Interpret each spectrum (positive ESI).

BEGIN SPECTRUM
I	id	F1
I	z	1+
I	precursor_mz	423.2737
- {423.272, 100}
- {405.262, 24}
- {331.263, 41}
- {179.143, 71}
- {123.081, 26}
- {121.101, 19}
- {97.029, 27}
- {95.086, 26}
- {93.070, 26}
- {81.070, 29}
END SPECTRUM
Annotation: Not annotated. RT = 740 s

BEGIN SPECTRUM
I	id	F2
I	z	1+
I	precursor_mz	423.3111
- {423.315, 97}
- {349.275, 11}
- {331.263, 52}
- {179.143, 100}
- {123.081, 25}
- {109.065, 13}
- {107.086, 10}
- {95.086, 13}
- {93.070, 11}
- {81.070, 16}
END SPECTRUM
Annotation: No confident match or formula. RT = 741 s

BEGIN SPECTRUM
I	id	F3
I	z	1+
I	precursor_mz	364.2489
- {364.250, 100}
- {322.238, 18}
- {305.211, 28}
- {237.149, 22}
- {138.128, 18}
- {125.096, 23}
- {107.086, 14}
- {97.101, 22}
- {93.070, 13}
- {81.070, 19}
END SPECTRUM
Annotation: The ion is C21H34NO4+. (p = 0.96). RT = 743 s

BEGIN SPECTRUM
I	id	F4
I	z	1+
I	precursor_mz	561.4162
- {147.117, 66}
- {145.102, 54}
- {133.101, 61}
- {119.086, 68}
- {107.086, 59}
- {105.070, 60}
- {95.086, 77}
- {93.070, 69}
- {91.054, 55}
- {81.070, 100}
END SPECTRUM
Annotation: Best ion formula, uncertain: C34H57O6+. (p = 0.81). RT = 749 s

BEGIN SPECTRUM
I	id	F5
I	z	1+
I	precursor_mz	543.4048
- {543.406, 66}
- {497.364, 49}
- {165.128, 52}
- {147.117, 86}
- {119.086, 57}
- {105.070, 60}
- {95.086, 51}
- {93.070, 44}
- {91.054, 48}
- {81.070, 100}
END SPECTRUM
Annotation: The ion is C34H55O5+. (p = 0.98). RT = 749 s

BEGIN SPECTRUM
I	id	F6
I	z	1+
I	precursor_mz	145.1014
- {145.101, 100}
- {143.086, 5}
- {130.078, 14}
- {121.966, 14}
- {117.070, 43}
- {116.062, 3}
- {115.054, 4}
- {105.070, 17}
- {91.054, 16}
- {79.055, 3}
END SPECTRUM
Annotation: The ion is C11H13+. (p = 1.00). RT = 750 s

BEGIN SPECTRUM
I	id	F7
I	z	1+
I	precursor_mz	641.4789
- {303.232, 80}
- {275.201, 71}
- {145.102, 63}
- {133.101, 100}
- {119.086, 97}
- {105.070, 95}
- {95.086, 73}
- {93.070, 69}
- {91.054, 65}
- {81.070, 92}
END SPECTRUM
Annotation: The ion is C40H65O6+. (p = 0.98). RT = 751 s

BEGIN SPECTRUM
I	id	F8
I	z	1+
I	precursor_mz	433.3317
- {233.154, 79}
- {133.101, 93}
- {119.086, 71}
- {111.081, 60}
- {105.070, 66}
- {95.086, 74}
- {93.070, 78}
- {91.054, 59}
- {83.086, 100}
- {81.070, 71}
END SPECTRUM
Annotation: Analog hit: a known compound | CCOC(=O)CCC(C)C1CCC2C3CCC4CC(O)CCC4(C)C3CC(O)C12C | [M+H-H2O]+ | delta +30.0106 | +CH2O. 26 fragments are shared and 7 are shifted. That gives C27H45O4+. The link is tentative. RT = 754 s

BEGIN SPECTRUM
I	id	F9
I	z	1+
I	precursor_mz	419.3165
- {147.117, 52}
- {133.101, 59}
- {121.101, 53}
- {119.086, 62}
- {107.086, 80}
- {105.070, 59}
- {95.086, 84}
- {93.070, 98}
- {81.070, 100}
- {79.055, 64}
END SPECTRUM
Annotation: The ion is C26H43O4+. (p = 0.99). RT = 754 s

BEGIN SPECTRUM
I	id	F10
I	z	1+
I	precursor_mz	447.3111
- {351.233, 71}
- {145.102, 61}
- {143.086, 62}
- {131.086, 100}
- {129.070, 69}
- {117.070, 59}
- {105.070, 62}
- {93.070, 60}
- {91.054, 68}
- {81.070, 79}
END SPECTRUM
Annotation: The ion is C27H43O5+. (p = 0.97). RT = 768 s

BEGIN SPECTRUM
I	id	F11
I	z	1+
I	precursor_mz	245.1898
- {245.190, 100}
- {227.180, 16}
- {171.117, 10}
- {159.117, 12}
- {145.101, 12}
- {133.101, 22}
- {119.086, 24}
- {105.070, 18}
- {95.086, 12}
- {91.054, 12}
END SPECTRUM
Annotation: The ion is C17H25O+. (p = 1.00). RT = 768 s

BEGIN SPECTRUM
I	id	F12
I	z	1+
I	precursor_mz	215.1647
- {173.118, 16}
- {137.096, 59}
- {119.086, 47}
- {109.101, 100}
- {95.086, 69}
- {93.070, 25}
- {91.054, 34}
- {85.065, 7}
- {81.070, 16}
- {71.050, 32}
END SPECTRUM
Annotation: Likely formula C12H22O3 ([M+H]+, ion C12H23O3+). (p = 0.96). RT = 771 s.
Ranked candidates for C12H22O3 [M+H]+: 0.09 propyl 9-oxononanoate, CCCOC(=O)CCCCCCCC=O; 0.05 propyl 8-oxononanoate, CCCOC(=O)CCCCCCC(C)=O; 0.86 not listed

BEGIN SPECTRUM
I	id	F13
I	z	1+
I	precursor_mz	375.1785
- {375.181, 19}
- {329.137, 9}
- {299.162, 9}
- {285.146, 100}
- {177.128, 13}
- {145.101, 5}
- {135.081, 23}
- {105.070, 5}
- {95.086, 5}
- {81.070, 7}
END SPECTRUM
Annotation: Likely formula C19H28O6 ([M+Na]+, ion C19H28NaO6+). (p = 0.94). RT = 778 s

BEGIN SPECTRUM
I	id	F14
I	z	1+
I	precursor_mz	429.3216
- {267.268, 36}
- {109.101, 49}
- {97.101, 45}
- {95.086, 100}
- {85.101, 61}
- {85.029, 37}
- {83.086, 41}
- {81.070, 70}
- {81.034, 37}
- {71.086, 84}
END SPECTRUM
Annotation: The ion is C24H45O6+. (p = 0.97). RT = 781 s

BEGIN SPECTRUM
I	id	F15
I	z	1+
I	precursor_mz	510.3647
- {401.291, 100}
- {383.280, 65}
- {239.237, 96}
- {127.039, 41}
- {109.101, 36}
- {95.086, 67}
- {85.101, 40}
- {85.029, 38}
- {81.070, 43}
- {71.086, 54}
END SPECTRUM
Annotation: Likely formula C25H48O9 ([M+NH4]+, ion C25H52NO9+). (p = 0.92). RT = 783 s.
Ranked candidates for C25H48O9 [M+NH4]+: 0.14 CCCCCCCCCCCCCCCC(=O)OCC1OC(OCC(O)CO)C(O)C(O)C1O; 0.03 CCCCCCCCCCCCCCCC(=O)OCC1OC(OC(CO)CO)C(O)C(O)C1O (in silico); 0.83 not listed

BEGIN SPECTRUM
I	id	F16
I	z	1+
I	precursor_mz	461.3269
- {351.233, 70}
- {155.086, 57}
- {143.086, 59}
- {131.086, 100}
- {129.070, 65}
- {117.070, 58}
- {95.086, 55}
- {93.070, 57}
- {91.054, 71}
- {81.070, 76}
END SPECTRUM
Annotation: Best ion formula, uncertain: C28H45O5+. (p = 0.77). RT = 785 s

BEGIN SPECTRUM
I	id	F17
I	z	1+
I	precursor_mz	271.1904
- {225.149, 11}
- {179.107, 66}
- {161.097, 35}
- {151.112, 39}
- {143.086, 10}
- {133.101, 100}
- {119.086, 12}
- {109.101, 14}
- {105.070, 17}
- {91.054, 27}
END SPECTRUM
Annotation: Likely formula C15H26O4 ([M+H]+, ion C15H27O4+). Class: Fatty Acyls. (p = 1.00). RT = 789 s.
Ranked candidates for C15H26O4 [M+H]+: 0.11 CCOC(=O)C=CCCCCCCCC(=O)OCC (in silico); 0.89 not listed

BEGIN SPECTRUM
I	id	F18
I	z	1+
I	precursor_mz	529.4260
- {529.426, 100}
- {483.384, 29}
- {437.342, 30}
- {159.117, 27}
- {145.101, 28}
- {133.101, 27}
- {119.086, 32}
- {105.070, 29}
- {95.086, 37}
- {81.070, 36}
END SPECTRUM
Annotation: The ion is C34H57O4+. (p = 0.92). RT = 793 s

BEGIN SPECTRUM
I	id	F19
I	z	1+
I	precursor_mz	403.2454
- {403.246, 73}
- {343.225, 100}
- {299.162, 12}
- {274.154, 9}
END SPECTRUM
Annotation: Likely formula C22H36O5 ([M+Na]+, ion C22H36NaO5+). Class: Prenol lipids. (p = 0.95). RT = 793 s.
Ranked candidates for C22H36O5 [M+Na]+: 0.05 CC(=O)OC(CC=C(C)C)C(C)CCCC1(C)OCC(=CCO)CCC1=O; 0.04 CC(=O)OC(CC=C(C)C)C(C)=CCCC1(C)OC1CCC(=CCO)CO; 0.03 CC(=O)OCC=C1CCC(O)C(C)(CCCC(C)C(=O)CC=C(C)C)OC1; 0.88 not listed

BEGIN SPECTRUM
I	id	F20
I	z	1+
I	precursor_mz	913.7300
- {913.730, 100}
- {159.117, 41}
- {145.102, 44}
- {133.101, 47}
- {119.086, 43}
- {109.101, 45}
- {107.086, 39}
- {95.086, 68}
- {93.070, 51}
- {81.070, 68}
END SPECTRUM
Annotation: The ion is C60H97O6+. (p = 0.94). RT = 794 s

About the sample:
Study organism: Solanum lycopersicum
MS platform: Q Exactive
Sample metadata: method: Scherzo column, positive ESI, Q Exactive; material: soil; extract: methanol-water (1:1)
Study: Tomato Endophyte Positive Mode
Accession: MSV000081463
